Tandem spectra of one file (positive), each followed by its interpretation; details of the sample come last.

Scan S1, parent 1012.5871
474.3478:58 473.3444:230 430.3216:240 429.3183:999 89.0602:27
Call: Unassigned. Retention 321 s.

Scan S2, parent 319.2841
275.2000:42 163.1117:26 151.1131:46 151.0965:316[C6H15O4+] 133.0859:186 121.1014:28 109.1015:34 107.0858:28 107.0705:56[C4H11O3+] 97.1017:28[C7H13+] 95.0860:44 95.0506:26 93.0703:28 90.0645:45 89.0602:999 85.1017:194[C6H13+] 83.0861:30 81.0704:47
Call: C18H38O4, [M+H]+: Triethylene Glycol Monododecyl Ether or an isomer (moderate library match). CCCCCCCCCCCCOCCOCCOCCO The spectrum does not place double bonds or branches. Retention 322 s.

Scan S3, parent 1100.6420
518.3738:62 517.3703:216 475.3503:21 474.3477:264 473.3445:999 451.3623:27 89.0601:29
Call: No annotation. Retention 323 s.

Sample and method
Listed for the study as a whole: Homo sapiens, environmental samples
Mass spectrometer: Orbitrap (Q-Exactive)
Preparation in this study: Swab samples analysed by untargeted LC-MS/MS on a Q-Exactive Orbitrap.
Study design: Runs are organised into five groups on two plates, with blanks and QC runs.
Sample metadata: material: swab
